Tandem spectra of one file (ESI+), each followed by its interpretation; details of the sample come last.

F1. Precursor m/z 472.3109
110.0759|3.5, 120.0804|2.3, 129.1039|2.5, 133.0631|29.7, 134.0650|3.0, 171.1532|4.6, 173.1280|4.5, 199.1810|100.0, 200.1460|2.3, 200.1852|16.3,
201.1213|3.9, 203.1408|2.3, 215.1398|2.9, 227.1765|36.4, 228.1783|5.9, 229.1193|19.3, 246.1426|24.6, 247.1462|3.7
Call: Composition C22H42N5O6+; not identified further. Estimated probability 0.95. Retention time: 176 s.
Peak formulas, by exact mass: 246.1426 C19H18+•; 229.1193 C10H17N2O4+; 227.1765 C12H23N2O2+; 199.1810 C11H23N2O+; 133.0631 C7H7N3+•

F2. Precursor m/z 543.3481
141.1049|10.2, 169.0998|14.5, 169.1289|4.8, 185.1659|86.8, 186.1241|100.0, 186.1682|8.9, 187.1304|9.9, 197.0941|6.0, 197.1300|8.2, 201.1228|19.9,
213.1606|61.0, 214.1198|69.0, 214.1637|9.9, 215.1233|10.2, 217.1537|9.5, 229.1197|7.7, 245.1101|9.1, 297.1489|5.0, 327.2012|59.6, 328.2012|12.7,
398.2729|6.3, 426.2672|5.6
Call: C25H47N6O7+; most likely C25H46N6O7 as [M+H]+. No structure assigned. Estimated probability 0.96. Retention time: 181 s.
Peak formulas, by exact mass: 327.2012 C10H27N6O6+; 214.1198 C9H16N3O3+; 213.1606 C11H21N2O2+; 197.1300 C10H17N2O2+; 197.0941 C9H13N2O3+; 187.1304 C6H15N6O+; 186.1241 C8H16N3O2+; 185.1659 C10H21N2O+

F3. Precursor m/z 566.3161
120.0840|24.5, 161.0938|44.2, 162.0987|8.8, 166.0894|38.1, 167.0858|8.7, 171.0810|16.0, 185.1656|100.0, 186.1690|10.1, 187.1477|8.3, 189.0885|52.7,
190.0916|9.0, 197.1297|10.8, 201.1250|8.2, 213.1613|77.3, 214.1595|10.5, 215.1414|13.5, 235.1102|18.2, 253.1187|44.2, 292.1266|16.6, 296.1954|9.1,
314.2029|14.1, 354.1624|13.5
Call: C27H44N5O8+; most likely C27H43N5O8 as [M+H]+. No structure assigned. Estimated probability 0.92. Retention time: 188 s.
Peak formulas, by exact mass: 354.1624 C11H24N5O8+; 314.2029 C10H28N5O6+; 296.1954 C10H26N5O5+; 292.1266 C9H18N5O6+; 253.1187 C12H17N2O4+; 235.1102 C12H15N2O3+; 215.1414 C10H19N2O3+; 214.1595 C15H20N+; 213.1613 C11H21N2O2+; 201.1250 C9H17N2O3+; 197.1297 C10H17N2O2+; 189.0885 C7H13N2O4+; 187.1477 C14H19+; 185.1656 C10H21N2O+; 171.0810 C12H11O+; 167.0858 C13H11+; 161.0938 C6H13N2O3+

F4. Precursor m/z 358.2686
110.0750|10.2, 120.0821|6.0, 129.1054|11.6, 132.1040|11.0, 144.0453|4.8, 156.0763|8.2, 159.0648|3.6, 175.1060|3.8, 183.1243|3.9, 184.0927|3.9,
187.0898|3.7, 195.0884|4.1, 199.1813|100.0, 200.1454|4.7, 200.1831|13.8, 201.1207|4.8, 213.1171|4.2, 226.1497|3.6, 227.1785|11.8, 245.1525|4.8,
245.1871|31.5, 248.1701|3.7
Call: C18H36N3O4+; most likely C18H35N3O4 as [M+H]+. No structure assigned. Estimated probability 0.91. Retention time: 196 s.
Ranked candidates for C18H35N3O4 [M+H]+: 0.23 Leu-leu-leu, CC(C)CC(N)C(=O)NC(CC(C)C)C(=O)NC(CC(C)C)C(=O)O; 0.13 Ile-Ile-Ile, CCC(C)C(N)C(=O)NC(C(=O)NC(C(=O)O)C(C)CC)C(C)CC; 0.05 Leu-Ile-Ile, CCC(C)C(NC(=O)C(NC(=O)C(N)CC(C)C)C(C)CC)C(=O)O; 0.05 Leu-Leu-Ile, CCC(C)C(NC(=O)C(CC(C)C)NC(=O)C(N)CC(C)C)C(=O)O; 0.04 Ile-Ile-Leu, CCC(C)C(N)C(=O)NC(C(=O)NC(CC(C)C)C(=O)O)C(C)CC; 0.50 none of these
Peak formulas, by exact mass: 245.1871 C12H25N2O3+ loss of C6H11NO; 245.1525 C11H21N2O4+ loss of C7H15N; 199.1813 C11H23N2O+ loss of C7H13NO3; 144.0453 C9H6NO+; 120.0821 C8H10N+

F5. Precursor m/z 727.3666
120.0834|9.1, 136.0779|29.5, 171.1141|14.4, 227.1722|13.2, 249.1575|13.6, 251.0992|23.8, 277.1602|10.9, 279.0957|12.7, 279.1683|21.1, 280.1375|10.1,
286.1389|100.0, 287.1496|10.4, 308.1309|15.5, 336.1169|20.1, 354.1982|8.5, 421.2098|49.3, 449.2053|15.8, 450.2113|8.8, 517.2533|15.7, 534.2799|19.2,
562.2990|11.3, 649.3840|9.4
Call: Formula only (level 4): C39H47FN8O5, [M+H]+. Retention time: 226 s.
Peak formulas, by exact mass: 649.3840 C38H46FN8O+ loss of CH2O4; 251.0992 C16H12FN2+; 227.1722 C8H19N8+; 171.1141 C8H15N2O2+; 136.0779 C5H11FNO2+; 120.0834 C5H11FNO+

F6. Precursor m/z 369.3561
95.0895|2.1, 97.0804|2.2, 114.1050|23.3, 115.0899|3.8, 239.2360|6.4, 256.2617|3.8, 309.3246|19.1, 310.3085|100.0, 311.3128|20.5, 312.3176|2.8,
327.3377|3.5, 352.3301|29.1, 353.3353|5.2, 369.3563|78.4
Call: Level 2: C21H44N4O | [M+H]+ | CCCCCCCCCCCCCCCC(=O)NCCCCN=C(N)N Chain, branch and double-bond positions are not determined. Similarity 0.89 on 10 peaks. Retention time: 341 s.
Peak formulas, by exact mass: 369.3563 precursor; 327.3377 C20H43N2O+ loss of CH2N2

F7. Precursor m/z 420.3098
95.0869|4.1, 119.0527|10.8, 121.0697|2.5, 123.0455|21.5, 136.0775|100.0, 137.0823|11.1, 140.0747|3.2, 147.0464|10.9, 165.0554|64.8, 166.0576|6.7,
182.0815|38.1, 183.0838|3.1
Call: Level 2: Tyr-C16:0 | C25H41NO4 | [M+H]+ | CCCCCCCCCCCCCCCC(=O)NC(Cc1ccc(O)cc1)C(=O)O Chain, branch and double-bond positions are not determined. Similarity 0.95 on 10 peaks. Retention time: 408 s.
Peak formulas, by exact mass: 182.0815 C9H12NO3+; 165.0554 C9H9O3+; 136.0775 C8H10NO+; 123.0455 C7H7O2+; 95.0869 C7H11+

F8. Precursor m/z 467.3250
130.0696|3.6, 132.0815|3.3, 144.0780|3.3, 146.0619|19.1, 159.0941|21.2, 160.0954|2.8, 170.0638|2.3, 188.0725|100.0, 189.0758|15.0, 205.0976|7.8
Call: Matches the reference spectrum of FA 18:2 amide of tryptophan: C29H42N2O3, ion [M+H]+. Retention time: 423 s.
Peak formulas, by exact mass: 205.0976 C11H13N2O2+; 188.0725 C11H10NO2+; 146.0619 C9H8NO+; 132.0815 C9H10N+

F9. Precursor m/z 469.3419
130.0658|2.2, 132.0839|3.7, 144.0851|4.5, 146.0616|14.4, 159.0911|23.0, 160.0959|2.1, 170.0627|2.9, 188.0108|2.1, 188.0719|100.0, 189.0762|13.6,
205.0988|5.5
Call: Composition C29H45N2O3+; not identified further. Estimated probability 1.00. Retention time: 442 s.
Peak formulas, by exact mass: 205.0988 C11H13N2O2+; 188.0719 C11H10NO2+; 146.0616 C9H8NO+

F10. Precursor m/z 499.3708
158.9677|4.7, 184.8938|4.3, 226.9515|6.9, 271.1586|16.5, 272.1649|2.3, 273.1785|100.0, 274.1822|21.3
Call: Not annotated. Retention time: 547 s.

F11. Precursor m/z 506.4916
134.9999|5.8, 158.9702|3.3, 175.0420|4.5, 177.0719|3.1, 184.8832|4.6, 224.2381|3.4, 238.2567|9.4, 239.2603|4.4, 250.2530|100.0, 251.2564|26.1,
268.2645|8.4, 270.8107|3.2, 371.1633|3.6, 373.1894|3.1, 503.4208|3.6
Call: C33H64NO2+; most likely C33H65NO3 as [M+H-H2O]+. No structure assigned. Estimated probability 0.95. Retention time: 549 s.
Peak formulas, by exact mass: 268.2645 C17H34NO+; 250.2530 C17H32N+

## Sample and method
Source given for the study: animalia
Instrument: maXis
Preparation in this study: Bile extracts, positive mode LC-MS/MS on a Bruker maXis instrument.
Method: positive mode LC-MS/MS, maXis
Material: bile
Title: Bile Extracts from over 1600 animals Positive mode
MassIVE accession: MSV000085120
